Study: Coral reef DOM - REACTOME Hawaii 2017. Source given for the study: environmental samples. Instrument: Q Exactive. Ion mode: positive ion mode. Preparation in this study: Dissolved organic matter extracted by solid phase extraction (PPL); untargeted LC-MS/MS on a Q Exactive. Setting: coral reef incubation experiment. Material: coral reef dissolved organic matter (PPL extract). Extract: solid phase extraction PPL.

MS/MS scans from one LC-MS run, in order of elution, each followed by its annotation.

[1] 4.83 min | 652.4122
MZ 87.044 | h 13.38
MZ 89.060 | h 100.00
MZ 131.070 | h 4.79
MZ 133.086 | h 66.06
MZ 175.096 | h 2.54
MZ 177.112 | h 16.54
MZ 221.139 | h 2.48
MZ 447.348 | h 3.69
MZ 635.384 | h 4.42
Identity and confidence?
Peaks explained: 177.112 C8H17O4+, 133.086 C6H13O3+, 89.060 C4H9O2+, 87.044 C4H7O2+. Tentative: HO-PEG14-OH (C28H58O15, [M+NH4]+), OCCOCCOCCOCCOCCOCCOCCOCCOCCOCCOCCOCCOCCOCCO, or a close isomer.

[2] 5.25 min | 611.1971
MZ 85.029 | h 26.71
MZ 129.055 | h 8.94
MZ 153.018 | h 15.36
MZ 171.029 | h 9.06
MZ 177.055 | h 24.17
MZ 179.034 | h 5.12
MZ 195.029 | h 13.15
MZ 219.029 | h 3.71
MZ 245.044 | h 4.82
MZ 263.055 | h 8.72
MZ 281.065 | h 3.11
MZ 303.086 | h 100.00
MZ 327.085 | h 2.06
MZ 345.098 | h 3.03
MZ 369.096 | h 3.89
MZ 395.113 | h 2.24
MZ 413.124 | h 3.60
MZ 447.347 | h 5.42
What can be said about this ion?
C28H34O15, seen as [M+H]+. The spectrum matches Neohesperidin, C1(Oc2cc(O)c3c(c2)OC(c2ccc(OC)c(O)c2)CC3=O)OC(CO)C(O)C(O)C1OC1OC(C)C(O)C(O)C1O (MSI level 2). Alternative with the same formula: 7-[(2-O-alpha-L-Rhamnopyranosyl-beta-D-glucopyranosyl)oxy]-4',5-dihydroxy-3'-methoxyflavanone (COc1cc(C2CC(=O)c3c(O)cc(OC4OC(CO)C(O)C(O)C4OC4OC(C)C(O)C(O)C4O)cc3O2)ccc1O).

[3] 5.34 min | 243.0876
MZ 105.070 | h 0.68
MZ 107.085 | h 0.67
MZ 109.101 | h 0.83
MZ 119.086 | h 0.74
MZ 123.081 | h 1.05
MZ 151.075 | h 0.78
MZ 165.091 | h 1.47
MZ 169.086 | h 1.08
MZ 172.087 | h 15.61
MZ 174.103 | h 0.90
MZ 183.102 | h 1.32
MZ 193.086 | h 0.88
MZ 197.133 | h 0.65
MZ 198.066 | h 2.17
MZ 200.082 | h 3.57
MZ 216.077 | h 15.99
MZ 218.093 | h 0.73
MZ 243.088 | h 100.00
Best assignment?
Assigned ions: 216.077 C11H10N3O2+, 200.082 C11H10N3O+, 198.066 C11H8N3O+, 172.087 C10H10N3+. Formula C12H10N4O2, ion [M+H]+. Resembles lumichrome (Cc1cc2nc3nc(O)nc(O)c3nc2cc1C) but not peak for peak; possibly an isomer.

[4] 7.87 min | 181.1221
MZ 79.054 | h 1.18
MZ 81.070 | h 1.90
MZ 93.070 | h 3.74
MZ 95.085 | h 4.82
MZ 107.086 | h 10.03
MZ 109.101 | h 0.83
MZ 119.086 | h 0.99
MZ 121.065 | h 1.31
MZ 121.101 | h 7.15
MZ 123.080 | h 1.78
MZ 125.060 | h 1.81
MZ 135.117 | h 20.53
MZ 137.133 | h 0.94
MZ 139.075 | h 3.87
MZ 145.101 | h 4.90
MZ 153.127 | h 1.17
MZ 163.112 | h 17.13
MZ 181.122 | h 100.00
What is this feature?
Main product ions: 163.112 C11H15O+, 135.117 C10H15+, 121.101 C9H13+, 107.086 C8H11+. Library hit: Dihydroactinidiolide; C11H16O2; [M+H]+; CC1(C)CCCC2(C)OC(=O)C=C12. Regioisomers cannot be ruled out by MS2.

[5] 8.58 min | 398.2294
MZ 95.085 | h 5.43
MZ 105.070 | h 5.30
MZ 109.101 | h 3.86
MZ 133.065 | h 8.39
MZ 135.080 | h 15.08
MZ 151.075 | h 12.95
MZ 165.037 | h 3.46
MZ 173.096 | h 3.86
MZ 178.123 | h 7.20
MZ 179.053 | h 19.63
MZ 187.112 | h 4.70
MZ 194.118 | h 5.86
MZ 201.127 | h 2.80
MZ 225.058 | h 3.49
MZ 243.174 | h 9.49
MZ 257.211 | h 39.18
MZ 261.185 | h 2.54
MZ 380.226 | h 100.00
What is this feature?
Assigned ions: 257.211 C15H29O3+, 151.075 C9H11O2+, 135.080 C9H11O+, 133.065 C9H9O+. Level 3: LPE 12:0 | C17H36NO7P | [M+H]+.

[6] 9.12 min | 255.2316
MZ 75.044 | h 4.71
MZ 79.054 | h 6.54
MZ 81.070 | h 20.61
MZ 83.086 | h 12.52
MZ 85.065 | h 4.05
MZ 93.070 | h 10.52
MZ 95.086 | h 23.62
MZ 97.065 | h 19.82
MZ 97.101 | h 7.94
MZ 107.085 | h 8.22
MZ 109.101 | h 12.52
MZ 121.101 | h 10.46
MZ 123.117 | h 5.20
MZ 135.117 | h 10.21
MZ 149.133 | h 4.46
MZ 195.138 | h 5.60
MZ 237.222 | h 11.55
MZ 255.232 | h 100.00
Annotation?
Main product ions: 95.086 C7H11+, 81.070 C6H9+. [M+H]+ of C16H30O2. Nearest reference: FA 16:1; the fit is partial.

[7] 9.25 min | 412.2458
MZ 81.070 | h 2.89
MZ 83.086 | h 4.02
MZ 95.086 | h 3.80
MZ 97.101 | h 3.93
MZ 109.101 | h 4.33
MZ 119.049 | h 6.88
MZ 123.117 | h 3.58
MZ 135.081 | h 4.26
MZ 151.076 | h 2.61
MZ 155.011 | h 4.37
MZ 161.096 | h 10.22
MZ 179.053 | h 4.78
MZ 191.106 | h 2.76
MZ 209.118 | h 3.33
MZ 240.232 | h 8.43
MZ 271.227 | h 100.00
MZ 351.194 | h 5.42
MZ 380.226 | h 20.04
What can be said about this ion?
Fragment formulas: 271.227 C16H31O3+, 161.096 C11H13O+. Level 3: LPE 13:0 | C18H38NO7P | [M+H]+. The spectrum gives chain length, not branching or attachment site.

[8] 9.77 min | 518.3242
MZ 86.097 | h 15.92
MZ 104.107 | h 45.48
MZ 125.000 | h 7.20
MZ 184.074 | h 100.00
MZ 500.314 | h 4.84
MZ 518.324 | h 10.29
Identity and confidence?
Main product ions: 184.074 C5H15NO4P+, 125.000 C2H6O4P+, 104.107 C5H14NO+, 86.097 C5H12N+. LPC 18:3, C26H48NO7P, [M+H]+; lysophosphatidylcholine by its class-specific fragments. Double-bond position and branching are not determined.

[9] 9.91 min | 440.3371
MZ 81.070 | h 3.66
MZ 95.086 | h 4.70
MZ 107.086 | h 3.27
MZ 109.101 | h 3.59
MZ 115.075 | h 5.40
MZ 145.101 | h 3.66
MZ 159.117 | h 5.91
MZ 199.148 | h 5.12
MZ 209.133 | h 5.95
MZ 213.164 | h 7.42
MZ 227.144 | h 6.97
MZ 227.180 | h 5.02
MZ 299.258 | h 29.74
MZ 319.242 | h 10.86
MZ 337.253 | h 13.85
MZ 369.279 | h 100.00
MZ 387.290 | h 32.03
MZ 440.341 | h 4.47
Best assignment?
Main product ions: 387.290 C25H39O3+, 369.279 C25H37O2+, 337.253 C24H33O+, 213.164 C16H21+. Tentative: Cholic Acid, Methyl Ester (C25H42O5, [M+NH4]+), COC(=O)CCC(C)C1CCC2C3C(O)CC4CC(O)CCC4(C)C3CC(O)C12C, or a close isomer.

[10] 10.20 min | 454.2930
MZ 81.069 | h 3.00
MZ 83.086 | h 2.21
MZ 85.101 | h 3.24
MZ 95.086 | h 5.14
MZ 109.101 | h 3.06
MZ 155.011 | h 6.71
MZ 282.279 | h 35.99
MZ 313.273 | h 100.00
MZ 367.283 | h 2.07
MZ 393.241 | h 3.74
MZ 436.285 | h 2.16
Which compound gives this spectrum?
Main product ions: 313.273 C19H37O3+, 282.279 C18H36NO+. Lipid: LPE 16:0 (C21H44NO7P, [M+H]+).

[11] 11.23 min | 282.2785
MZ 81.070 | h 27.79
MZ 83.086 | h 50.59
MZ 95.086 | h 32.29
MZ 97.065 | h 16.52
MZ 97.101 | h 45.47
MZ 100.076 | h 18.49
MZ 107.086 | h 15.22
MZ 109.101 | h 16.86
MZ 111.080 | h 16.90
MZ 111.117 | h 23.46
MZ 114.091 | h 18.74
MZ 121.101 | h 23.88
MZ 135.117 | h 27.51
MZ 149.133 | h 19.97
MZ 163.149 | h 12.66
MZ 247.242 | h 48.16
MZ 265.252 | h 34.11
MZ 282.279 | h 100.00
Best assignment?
Assigned ions: 265.252 C18H33O+, 247.242 C18H31+, 97.101 C7H13+, 83.086 C6H11+. C18H35NO, seen as [M+H]+: FA 18:1 amide.
